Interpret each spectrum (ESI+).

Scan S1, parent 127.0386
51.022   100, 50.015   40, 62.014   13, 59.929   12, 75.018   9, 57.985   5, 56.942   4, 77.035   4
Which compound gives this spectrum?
Ion formula C6H7O3+; adduct and structure open. It comes off at 0.9 min.
Peak assignments: 51.022 C4H3+ loss of C2H4O3

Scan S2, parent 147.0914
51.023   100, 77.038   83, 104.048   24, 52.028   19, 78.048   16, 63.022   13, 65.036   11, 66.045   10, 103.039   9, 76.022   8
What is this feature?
Ion formula C9H11N2+; adduct and structure open. It comes off at 0.9 min.
Peak assignments: 51.023 C4H3+ loss of C5H8N2; 63.022 C5H3+ loss of C4H8N2; 77.038 C6H5+ loss of C3H6N2; 104.048 C7H6N+ loss of C2H5N

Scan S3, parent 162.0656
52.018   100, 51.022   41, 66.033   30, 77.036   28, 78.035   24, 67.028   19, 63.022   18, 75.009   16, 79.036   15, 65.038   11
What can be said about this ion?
Best ion formula, uncertain: C8H8N3O+. It comes off at 0.8 min.
Peak assignments: 51.022 C4H3+; 52.018 C3H2N+; 63.022 C5H3+ loss of C3H5N3O; 65.038 C5H5+ loss of C3H3N3O; 66.033 C4H4N+ loss of C4H4N2O; 67.028 C3H3N2+ loss of C5H5NO; 78.035 C5H4N+ loss of C3H4N2O

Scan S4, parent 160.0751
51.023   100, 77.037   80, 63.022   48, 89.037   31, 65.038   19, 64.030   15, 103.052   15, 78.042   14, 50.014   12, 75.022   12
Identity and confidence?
Ion formula C10H10NO+; adduct and structure open. It comes off at 0.7 min.
Peak assignments: 51.023 C4H3+; 63.022 C5H3+ loss of C5H7NO; 65.038 C5H5+ loss of C5H5NO; 77.037 C6H5+ loss of C4H5NO; 89.037 C7H5+ loss of C3H5NO

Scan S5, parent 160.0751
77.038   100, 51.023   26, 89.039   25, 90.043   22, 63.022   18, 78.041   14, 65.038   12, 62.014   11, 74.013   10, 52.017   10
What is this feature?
Ion formula C10H10NO+; adduct and structure open. It comes off at 0.7 min.
Peak assignments: 51.023 C4H3+; 52.017 C3H2N+; 63.022 C5H3+ loss of C5H7NO; 65.038 C5H5+ loss of C5H5NO; 77.038 C6H5+ loss of C4H5NO; 89.039 C7H5+ loss of C3H5NO

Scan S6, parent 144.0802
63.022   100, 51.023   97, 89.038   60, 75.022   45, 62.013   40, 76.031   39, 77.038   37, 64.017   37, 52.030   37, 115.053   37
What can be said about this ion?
[M+H]+ of C10H9N. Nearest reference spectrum 2-Methylquinoline, Cc1ccc2ccccc2n1; the fit is partial, so an isomer is as likely. It comes off at 0.8 min.
Peak assignments: 51.023 C4H3+ loss of C6H7N; 63.022 C5H3+ loss of C5H7N; 77.038 C6H5+ loss of C4H5N; 89.038 C7H5+ loss of C3H5N; 115.053 C9H7+ loss of CH3N

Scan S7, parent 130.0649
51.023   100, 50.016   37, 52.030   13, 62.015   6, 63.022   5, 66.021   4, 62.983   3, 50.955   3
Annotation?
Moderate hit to Quinoline, c1ccc2ncccc2c1; C9H7N as [M+H]+. The formula is firmer than the structure. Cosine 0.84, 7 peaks. It comes off at 0.7 min.
Peak assignments: 51.023 C4H3+ loss of C5H5N; 63.022 C5H3+ loss of C4H5N

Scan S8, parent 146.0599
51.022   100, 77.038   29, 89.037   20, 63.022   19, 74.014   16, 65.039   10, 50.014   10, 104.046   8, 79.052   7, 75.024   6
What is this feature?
Ion formula C9H8NO+; adduct and structure open. It comes off at 1.1 min.
Peak assignments: 51.022 C4H3+ loss of C5H5NO; 63.022 C5H3+ loss of C4H5NO; 65.039 C5H5+ loss of C4H3NO; 77.038 C6H5+ loss of C3H3NO; 89.037 C7H5+ loss of C2H3NO

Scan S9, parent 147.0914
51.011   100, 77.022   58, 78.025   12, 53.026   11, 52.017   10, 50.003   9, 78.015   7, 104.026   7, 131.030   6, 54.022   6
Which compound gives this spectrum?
Ion formula C9H11N2+; adduct and structure open. This ion alone may not settle the call. It comes off at 0.9 min.
Peak assignments: 50.003 C3N+ loss of C6H11N

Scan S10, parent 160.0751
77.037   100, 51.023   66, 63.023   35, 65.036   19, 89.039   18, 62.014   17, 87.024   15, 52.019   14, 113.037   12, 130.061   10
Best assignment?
Ion formula C10H10NO+; adduct and structure open. It comes off at 0.7 min.
Peak assignments: 51.023 C4H3+; 52.019 C3H2N+; 63.023 C5H3+ loss of C5H7NO; 77.037 C6H5+ loss of C4H5NO; 89.039 C7H5+ loss of C3H5NO; 113.037 C9H5+ loss of CH5NO

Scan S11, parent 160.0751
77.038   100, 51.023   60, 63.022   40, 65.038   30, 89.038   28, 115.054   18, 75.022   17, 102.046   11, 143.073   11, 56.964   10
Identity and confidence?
Ion C10H10NO+, likely [M+H]+ of C10H9NO; structure open. It comes off at 0.7 min.
Peak assignments: 51.023 C4H3+; 63.022 C5H3+ loss of C5H7NO; 65.038 C5H5+ loss of C5H5NO; 77.038 C6H5+ loss of C4H5NO; 89.038 C7H5+ loss of C3H5NO; 115.054 C9H7+ loss of CH3NO

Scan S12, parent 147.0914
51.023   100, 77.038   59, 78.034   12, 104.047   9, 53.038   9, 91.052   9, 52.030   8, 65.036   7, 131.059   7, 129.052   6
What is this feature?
Ion formula C9H11N2+; adduct and structure open. It comes off at 0.9 min.
Peak assignments: 51.023 C4H3+ loss of C5H8N2; 53.038 C4H5+ loss of C5H6N2; 77.038 C6H5+ loss of C3H6N2; 78.034 C5H4N+ loss of C4H7N; 131.059 C8H7N2+ loss of CH4

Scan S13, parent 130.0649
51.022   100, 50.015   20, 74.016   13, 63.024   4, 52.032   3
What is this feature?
Quinoline, C9H7N, [M+H]+, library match (level 2). SMILES c1ccc2ccccc2n1. It comes off at 1.2 min.
Peak assignments: 51.022 C4H3+ loss of C5H5N; 63.024 C5H3+ loss of C4H5N

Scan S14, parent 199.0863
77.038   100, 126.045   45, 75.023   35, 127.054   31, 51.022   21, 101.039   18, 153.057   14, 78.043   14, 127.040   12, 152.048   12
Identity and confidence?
Ion C12H11N2O+, likely [M+H]+ of C12H10N2O; structure open. It comes off at 1.0 min.
Peak assignments: 51.022 C4H3+; 77.038 C6H5+; 101.039 C8H5+ loss of C4H6N2O; 127.054 C10H7+ loss of C2H4N2O; 152.048 C11H6N+ loss of CH5NO

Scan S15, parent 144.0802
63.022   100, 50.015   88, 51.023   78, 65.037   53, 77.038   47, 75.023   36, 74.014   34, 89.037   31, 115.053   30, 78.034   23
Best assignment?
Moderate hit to 2-Methylquinoline, Cc1ccc2ccccc2n1; C10H9N as [M+H]+. The formula is firmer than the structure. It comes off at 0.8 min.
Peak assignments: 51.023 C4H3+ loss of C6H7N; 63.022 C5H3+ loss of C5H7N; 65.037 C5H5+ loss of C5H5N; 77.038 C6H5+ loss of C4H5N; 89.037 C7H5+ loss of C3H5N; 115.053 C9H7+ loss of CH3N

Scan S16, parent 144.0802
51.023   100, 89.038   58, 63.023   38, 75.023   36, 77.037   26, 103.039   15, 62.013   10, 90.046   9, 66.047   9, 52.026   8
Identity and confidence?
Ion formula C10H10N+; adduct and structure open. It comes off at 0.9 min.
Peak assignments: 51.023 C4H3+ loss of C6H7N; 63.023 C5H3+ loss of C5H7N; 77.037 C6H5+ loss of C4H5N; 89.038 C7H5+ loss of C3H5N

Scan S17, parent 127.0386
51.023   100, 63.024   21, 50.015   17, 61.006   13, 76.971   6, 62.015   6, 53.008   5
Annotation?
Ion formula C6H7O3+; adduct and structure open. It comes off at 0.9 min.
Peak assignments: 51.023 C4H3+ loss of C2H4O3; 63.024 C5H3+ loss of CH2O2 + H2O

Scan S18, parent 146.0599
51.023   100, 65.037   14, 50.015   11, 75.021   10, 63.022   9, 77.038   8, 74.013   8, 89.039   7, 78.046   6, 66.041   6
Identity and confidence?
Ion formula C9H8NO+; adduct and structure open. It comes off at 1.1 min.
Peak assignments: 51.023 C4H3+ loss of C5H5NO; 63.022 C5H3+ loss of C4H5NO; 65.037 C5H5+ loss of C4H3NO; 77.038 C6H5+ loss of C3H3NO; 89.039 C7H5+ loss of C2H3NO

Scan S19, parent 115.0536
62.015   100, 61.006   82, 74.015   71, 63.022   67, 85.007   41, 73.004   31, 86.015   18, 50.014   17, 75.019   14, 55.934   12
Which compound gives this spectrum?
Ion formula C9H7+; adduct and structure open. May be an in-source fragment. It comes off at 1.1 min.
Peak assignments: 63.022 C5H3+ loss of C4H4

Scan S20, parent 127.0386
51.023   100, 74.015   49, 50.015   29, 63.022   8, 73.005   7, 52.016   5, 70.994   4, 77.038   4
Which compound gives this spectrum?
Ion formula C6H7O3+; adduct and structure open. It comes off at 0.9 min.
Peak assignments: 51.023 C4H3+ loss of C2H4O3; 63.022 C5H3+ loss of CH2O2 + H2O

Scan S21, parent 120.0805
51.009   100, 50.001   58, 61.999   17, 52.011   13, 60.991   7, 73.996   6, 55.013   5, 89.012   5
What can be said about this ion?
Ion formula C8H10N+; adduct and structure open. It comes off at 1.3 min.
Peak assignments: 50.001 C3N+ loss of C5H10

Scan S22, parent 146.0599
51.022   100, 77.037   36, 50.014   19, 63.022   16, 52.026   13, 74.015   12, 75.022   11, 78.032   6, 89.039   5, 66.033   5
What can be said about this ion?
Ion formula C9H8NO+; adduct and structure open. It comes off at 1.1 min.
Peak assignments: 51.022 C4H3+ loss of C5H5NO; 63.022 C5H3+ loss of C4H5NO; 66.033 C4H4N+ loss of C5H4O; 77.037 C6H5+ loss of C3H3NO; 89.039 C7H5+ loss of C2H3NO

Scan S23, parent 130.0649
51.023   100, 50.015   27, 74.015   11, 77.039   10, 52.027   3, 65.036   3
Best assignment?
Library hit: Quinoline; C9H7N; [M+H]+; c1ccc2ccccc2n1. It comes off at 0.8 min.
Peak assignments: 51.023 C4H3+ loss of C5H5N; 77.039 C6H5+ phenyl

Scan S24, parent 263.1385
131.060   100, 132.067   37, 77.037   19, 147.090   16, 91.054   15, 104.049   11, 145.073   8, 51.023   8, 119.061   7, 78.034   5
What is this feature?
Ion C14H19N2O3+, likely [M+H]+ of C14H18N2O3; structure open. It comes off at 0.9 min.
Peak assignments: 51.023 C4H3+; 77.037 C6H5+; 78.034 C5H4N+; 91.054 C7H7+; 104.049 C7H6N+; 119.061 C7H7N2+; 131.060 C8H7N2+; 147.090 C9H11N2+
Ranked candidates for C14H18N2O3 [M+H]+: 0.52 Cc1cc2ncn(C3CC(O)C(CO)O3)c2cc1C; 0.06 Cc1cc2ncn(C3OC(CO)CC3O)c2cc1C; 0.42 not listed

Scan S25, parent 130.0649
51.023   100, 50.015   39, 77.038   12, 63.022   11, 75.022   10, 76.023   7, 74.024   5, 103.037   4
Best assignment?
Level 2: Quinoline | C9H7N | [M+H]+ | c1ccc2ncccc2c1. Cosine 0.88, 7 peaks. It comes off at 0.8 min.
Peak assignments: 51.023 C4H3+ loss of C5H5N; 63.022 C5H3+ loss of C4H5N; 77.038 C6H5+ phenyl

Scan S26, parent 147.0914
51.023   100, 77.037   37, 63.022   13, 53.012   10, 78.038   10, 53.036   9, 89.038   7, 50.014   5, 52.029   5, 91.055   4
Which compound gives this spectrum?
Ion formula C9H11N2+; adduct and structure open. It comes off at 0.9 min.
Peak assignments: 51.023 C4H3+ loss of C5H8N2; 53.012 C2HN2+ loss of C7H10; 63.022 C5H3+ loss of C4H8N2; 77.037 C6H5+ loss of C3H6N2; 89.038 C7H5+ loss of C2H6N2; 91.055 C7H7+ loss of C2H4N2

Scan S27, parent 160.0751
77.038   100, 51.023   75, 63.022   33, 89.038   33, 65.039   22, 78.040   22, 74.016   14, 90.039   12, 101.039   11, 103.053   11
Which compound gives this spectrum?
Ion formula C10H10NO+; adduct and structure open. It comes off at 0.7 min.
Peak assignments: 51.023 C4H3+; 63.022 C5H3+ loss of C5H7NO; 65.039 C5H5+ loss of C5H5NO; 77.038 C6H5+ loss of C4H5NO; 89.038 C7H5+ loss of C3H5NO; 101.039 C8H5+ loss of C2H5NO; 103.053 C8H7+ loss of C2H3NO

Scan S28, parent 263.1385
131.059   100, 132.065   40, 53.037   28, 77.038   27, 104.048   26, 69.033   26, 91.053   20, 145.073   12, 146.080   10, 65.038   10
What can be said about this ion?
Ion C14H19N2O3+, likely [M+H]+ of C14H18N2O3; structure open. It comes off at 1.0 min.
Peak assignments: 53.037 C4H5+; 65.038 C5H5+; 69.033 C4H5O+; 77.038 C6H5+; 91.053 C7H7+; 104.048 C7H6N+; 131.059 C8H7N2+; 146.080 C6H12NO3+
Ranked candidates for C14H18N2O3 [M+H]+: 0.52 Cc1cc2ncn(C3CC(O)C(CO)O3)c2cc1C; 0.06 Cc1cc2ncn(C3OC(CO)CC3O)c2cc1C; 0.42 not listed

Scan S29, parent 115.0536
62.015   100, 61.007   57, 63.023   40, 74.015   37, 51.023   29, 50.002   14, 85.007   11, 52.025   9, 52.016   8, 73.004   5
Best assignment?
Best ion formula, uncertain: C9H7+. May be an in-source fragment. It comes off at 1.1 min.
Peak assignments: 51.023 C4H3+ loss of C5H4; 63.023 C5H3+ loss of C4H4

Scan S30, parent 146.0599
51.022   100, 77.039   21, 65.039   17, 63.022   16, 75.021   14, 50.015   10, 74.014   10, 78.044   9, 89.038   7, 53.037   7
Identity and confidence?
Ion formula C9H8NO+; adduct and structure open. It comes off at 1.1 min.
Peak assignments: 51.022 C4H3+ loss of C5H5NO; 53.037 C4H5+ loss of C5H3NO; 63.022 C5H3+ loss of C4H5NO; 65.039 C5H5+ loss of C4H3NO; 77.039 C6H5+ loss of C3H3NO; 89.038 C7H5+ loss of C2H3NO

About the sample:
Organism or sample type: Antarctic bacteria
Mass spectrometer: Agilent QTOF
Sample metadata: treatment: lipopolysaccharide (LPS); medium: M2
Data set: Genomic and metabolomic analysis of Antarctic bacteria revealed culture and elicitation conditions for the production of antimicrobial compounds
